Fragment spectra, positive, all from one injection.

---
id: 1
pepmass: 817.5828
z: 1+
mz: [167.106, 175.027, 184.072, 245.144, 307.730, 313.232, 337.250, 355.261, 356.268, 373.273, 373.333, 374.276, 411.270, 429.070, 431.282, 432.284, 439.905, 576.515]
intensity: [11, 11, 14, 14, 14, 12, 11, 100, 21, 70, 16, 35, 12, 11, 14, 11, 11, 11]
label: ["C10H15O2+", null, "C9H12O4+•", null, null, null, "C24H33O+", "C24H35O2+", null, "C24H37O3+", "C22H45O4+", null, "C30H35O+", null, null, "C26H40O5+•", null, null]
Assignment: Composition C48H81O10+; not identified further. (p = 0.98). Observed at 5.1 min.

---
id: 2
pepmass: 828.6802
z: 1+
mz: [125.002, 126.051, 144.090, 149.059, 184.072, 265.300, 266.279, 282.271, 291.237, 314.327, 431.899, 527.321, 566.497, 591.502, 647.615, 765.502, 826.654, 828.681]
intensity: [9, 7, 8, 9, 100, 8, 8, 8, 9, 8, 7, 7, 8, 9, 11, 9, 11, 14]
label: [null, null, null, "C9H9O2+", "C5H15NO4P+", null, null, null, null, null, null, null, null, null, "C46H79O+", null, null, "C48H95NO7P+ (precursor)"]
Assignment: ether phosphatidylcholine; PC O-40:2; C48H94NO7P; [M+H]+. Observed at 7.2 min.

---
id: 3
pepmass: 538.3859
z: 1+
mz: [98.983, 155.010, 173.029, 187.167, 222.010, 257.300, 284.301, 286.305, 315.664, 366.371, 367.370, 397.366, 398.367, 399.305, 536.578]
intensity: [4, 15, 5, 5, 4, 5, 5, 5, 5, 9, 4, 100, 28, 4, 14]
label: [null, "C3H8O5P+", null, null, null, null, null, null, null, "C24H48NO+", null, "C25H49O3+", null, null, null]
Assignment: LPE 22:0, C27H56NO7P, [M+H]+; lysophosphatidylethanolamine by its class-specific fragments. The spectrum gives chain length, not branching or attachment site. Observed at 8.3 min.

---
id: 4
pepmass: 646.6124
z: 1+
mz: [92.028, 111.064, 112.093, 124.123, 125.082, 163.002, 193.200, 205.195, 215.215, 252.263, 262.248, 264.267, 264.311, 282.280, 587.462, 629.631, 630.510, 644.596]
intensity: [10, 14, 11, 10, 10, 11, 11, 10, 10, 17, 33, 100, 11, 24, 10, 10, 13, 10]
label: [null, null, null, null, null, null, null, "C15H25+", null, null, null, "C18H34N+", null, "C18H36NO+", null, null, null, null]
Assignment: Head-group and chain ions give ceramide: Cer 18:1;O2/24:2, C42H79NO3, [M+H]+. Double-bond positions are not determined. Observed at 10.1 min.

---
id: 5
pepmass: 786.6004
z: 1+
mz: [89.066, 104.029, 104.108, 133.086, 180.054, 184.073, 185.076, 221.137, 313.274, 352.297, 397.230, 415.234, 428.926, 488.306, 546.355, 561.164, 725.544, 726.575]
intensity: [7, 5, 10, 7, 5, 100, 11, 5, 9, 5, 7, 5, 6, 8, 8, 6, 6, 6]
label: [null, null, "C5H14NO+", null, null, "C5H15NO4P+", null, null, "C19H37O3+", "C18H43NO3P+", null, null, null, null, "C28H53NO7P+", null, "C42H78O7P+", "C42H81NO6P+"]
Assignment: PC 36:2, C44H84NO8P, [M+H]+; phosphatidylcholine by its class-specific fragments. Observed at 7.0 min.

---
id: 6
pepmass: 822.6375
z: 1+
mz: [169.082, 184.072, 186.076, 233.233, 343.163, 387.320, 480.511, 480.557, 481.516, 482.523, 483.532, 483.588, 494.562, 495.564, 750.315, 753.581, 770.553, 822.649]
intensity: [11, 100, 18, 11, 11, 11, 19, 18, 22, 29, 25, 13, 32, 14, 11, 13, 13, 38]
label: [null, null, null, null, null, null, "C32H66NO+", null, null, null, null, null, null, null, null, "C44H82O7P+", null, null]
Assignment: Level 3: PC O-40:5 | C48H88NO7P | [M+H]+. Only the total of carbons and double bonds is known. Observed at 9.2 min.

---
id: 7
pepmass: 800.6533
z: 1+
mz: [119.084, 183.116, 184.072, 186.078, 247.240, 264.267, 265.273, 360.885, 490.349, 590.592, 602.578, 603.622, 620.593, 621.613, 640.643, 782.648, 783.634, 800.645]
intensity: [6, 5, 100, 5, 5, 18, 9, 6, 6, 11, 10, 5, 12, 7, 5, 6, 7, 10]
label: ["C9H11+", "C14H15+", "C5H15NO4P+", null, null, "C18H34N+", null, null, null, null, null, null, null, null, null, null, null, "C46H91NO7P+ (precursor)"]
Assignment: [M+H]+ of PC O-38:2, C46H90NO7P (rule-based lipid annotation). Sum composition; the individual chains are not resolved. Observed at 7.6 min.

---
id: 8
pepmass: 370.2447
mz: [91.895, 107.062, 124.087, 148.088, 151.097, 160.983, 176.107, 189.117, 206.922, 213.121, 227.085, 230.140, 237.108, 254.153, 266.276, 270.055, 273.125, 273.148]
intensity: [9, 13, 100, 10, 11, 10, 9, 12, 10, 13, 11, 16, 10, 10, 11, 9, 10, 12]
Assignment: No confident match or formula. Observed at 13.2 min.

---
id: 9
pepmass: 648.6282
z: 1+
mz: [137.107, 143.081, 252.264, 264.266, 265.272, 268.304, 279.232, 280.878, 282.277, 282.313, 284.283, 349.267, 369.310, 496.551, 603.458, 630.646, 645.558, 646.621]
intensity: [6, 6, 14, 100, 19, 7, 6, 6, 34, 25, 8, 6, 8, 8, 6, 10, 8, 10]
label: [null, null, null, null, null, null, "C18H31O2+", null, "C18H36NO+", null, null, null, null, null, null, null, null, null]
Assignment: Level 3: Cer 18:1;O2/24:1 | C42H81NO3 | [M+H]+. Double-bond positions are not determined. Observed at 12.5 min.

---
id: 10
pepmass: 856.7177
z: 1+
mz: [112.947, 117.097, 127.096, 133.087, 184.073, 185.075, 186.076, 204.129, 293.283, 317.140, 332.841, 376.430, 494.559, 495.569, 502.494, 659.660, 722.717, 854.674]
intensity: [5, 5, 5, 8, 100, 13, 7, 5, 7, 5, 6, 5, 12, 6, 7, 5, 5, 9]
label: [null, null, null, null, "C5H15NO4P+", null, null, null, "C20H37O+", null, null, null, null, null, null, null, null, null]
Assignment: ether phosphatidylcholine; PC O-42:2; C50H98NO7P; [M+H]+. Observed at 9.7 min.

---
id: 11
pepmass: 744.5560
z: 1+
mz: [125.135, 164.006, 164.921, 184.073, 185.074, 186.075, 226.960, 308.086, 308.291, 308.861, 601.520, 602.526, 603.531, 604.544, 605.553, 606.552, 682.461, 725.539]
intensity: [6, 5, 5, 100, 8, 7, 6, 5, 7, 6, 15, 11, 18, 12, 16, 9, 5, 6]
label: [null, null, null, "C5H15NO4P+", null, null, null, null, null, null, "C39H69O4+", "C35H73NO4P+", "C39H71O4+", "C35H75NO4P+", "C39H73O4+", null, null, null]
Assignment: Composition C41H79NO8P+; not identified further. Class: Glycerophospholipids. (p = 0.94). Observed at 13.3 min.

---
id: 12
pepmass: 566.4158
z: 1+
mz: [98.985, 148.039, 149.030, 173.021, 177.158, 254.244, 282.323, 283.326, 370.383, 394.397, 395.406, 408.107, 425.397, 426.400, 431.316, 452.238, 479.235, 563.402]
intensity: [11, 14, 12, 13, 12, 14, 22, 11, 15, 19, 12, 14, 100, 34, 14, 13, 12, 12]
label: ["H4O4P+", "C8H6NO2+", null, "C3H10O6P+", null, null, null, null, null, null, null, null, "C27H53O3+", null, null, null, null, null]
Assignment: [M+H]+ of LPE 24:0, C29H60NO7P (rule-based lipid annotation). The spectrum gives chain length, not branching or attachment site. Observed at 9.4 min.

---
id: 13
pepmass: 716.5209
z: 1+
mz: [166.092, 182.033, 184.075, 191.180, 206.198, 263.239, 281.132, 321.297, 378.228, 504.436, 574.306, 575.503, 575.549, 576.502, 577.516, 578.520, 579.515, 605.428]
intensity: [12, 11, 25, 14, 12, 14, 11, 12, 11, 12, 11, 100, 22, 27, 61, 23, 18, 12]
label: [null, null, "C12H10NO+", "C14H23+", null, null, "C22H17+", null, "C21H32NO5+", null, null, "C37H67O4+", null, null, "C37H69O4+", null, null, null]
Assignment: Composition C39H75NO8P+; not identified further. Class: Glycerophospholipids. (p = 0.98). Observed at 10.2 min.

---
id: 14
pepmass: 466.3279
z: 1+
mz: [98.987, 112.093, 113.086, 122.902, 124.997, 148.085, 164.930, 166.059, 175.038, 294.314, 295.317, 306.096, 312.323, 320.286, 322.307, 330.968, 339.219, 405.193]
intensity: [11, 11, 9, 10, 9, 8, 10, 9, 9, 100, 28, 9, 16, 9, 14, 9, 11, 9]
label: [null, null, null, null, null, null, null, null, null, "C20H40N+", null, null, null, null, null, null, null, null]
Assignment: Composition C23H49NO6P+; not identified further. Class: Glycerophospholipids. (p = 0.92). Observed at 7.0 min.

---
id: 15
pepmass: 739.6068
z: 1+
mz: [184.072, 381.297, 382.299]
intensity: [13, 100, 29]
label: ["C9H12O4+•", null, null]
Assignment: Composition C42H84NaO8+; not identified further. (p = 0.96). Observed at 8.4 min.

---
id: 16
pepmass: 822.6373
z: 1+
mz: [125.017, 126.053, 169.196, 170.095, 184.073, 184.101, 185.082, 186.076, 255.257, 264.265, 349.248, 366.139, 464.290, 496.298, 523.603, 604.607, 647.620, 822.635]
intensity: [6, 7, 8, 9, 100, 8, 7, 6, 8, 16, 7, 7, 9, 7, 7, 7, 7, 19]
label: [null, null, null, "C5H17NO3P+", "C5H15NO4P+", null, "C9H13O4+", null, null, null, "C18H38O4P+", null, null, null, null, null, null, "C48H89NO7P+ (precursor)"]
Assignment: Lipid: PC O-40:5 (C48H88NO7P, [M+H]+). Observed at 8.3 min.

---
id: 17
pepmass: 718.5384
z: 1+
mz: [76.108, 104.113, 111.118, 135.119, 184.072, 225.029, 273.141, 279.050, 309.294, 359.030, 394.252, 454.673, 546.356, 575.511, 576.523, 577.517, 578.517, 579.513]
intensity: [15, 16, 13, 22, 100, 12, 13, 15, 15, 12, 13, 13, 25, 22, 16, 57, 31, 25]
label: [null, null, null, null, "C5H15NO4P+", null, null, null, null, null, null, null, "C28H53NO7P+", null, null, "C37H69O4+", "C36H68NO4+", null]
Assignment: Composition C39H77NO8P+; not identified further. Class: Glycerophospholipids. (p = 0.91). Observed at 7.0 min.

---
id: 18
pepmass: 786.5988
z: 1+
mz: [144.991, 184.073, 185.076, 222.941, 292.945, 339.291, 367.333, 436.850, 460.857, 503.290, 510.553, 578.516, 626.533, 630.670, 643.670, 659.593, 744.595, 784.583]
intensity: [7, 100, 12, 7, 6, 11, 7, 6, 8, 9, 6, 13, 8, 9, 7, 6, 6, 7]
label: [null, "C5H15NO4P+", null, null, null, "C21H39O3+", null, null, null, null, null, "C36H68NO4+", null, null, null, null, null, null]
Assignment: Fragments are those of a phosphatidylcholine. Mass fits PC 36:2, C44H84NO8P, as [M+H]+. Only the total of carbons and double bonds is known. Observed at 13.3 min.

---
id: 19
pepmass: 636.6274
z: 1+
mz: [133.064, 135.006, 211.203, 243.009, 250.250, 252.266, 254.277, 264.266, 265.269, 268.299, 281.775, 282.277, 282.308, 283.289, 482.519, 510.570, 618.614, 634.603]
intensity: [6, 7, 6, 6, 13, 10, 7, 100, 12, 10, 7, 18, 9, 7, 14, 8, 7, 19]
label: ["C9H9O+", null, null, null, null, null, null, null, null, "C18H38N+", null, null, null, null, null, null, "C41H80NO2+", null]
Assignment: [M+H]+ of Cer 18:1;O2/23:0, C41H81NO3 (rule-based lipid annotation). Observed at 11.3 min.

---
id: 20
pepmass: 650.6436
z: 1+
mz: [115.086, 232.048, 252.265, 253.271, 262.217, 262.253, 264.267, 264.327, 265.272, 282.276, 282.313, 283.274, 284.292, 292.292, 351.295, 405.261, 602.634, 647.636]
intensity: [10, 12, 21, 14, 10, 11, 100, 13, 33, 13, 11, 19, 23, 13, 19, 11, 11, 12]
label: [null, null, null, null, "C17H28NO+", "C18H32N+", "C18H34N+", null, null, null, null, null, null, null, null, null, null, null]
Assignment: ceramide; Cer 18:1;O2/24:0; C42H83NO3; [M+H]+. Double-bond positions are not determined. Observed at 10.2 min.

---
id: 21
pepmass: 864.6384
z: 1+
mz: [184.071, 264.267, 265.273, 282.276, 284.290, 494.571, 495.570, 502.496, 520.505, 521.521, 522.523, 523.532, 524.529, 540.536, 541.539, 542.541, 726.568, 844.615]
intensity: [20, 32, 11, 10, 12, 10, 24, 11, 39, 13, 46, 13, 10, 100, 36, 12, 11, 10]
label: [null, "C18H34N+", null, null, null, null, null, "C34H64NO+", "C34H66NO2+", null, "C34H68NO2+", null, null, "C34H70NO3+", null, null, "C38H80NO11+", null]
Assignment: C46H90NO13+; most likely C46H89NO13 as [M+H]+. No structure assigned. Class: Sphingolipids. (p = 0.92). Observed at 9.8 min.

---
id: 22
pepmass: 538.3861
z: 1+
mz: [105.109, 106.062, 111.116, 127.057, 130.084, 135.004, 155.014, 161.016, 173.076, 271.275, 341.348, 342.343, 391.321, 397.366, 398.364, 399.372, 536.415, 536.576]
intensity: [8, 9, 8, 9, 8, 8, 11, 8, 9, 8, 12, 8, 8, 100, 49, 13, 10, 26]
label: [null, null, "C8H15+", null, null, null, null, null, null, null, null, null, "C25H43O3+", "C25H49O3+", "C24H48NO3+", null, null, null]
Assignment: Composition C27H57NO7P+; not identified further. Class: Glycerophospholipids. (p = 0.95). Observed at 8.1 min.

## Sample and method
Study organism: Pseudomonas aeruginosa group
Instrument: maXis
Study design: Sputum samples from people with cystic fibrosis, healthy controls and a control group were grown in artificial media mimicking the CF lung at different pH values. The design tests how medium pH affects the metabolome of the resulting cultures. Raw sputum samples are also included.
Health: cystic fibrosis
Setting: pH 85
Material: sputum culture in artificial CF medium
Study: WinCF pH Experiments
Repository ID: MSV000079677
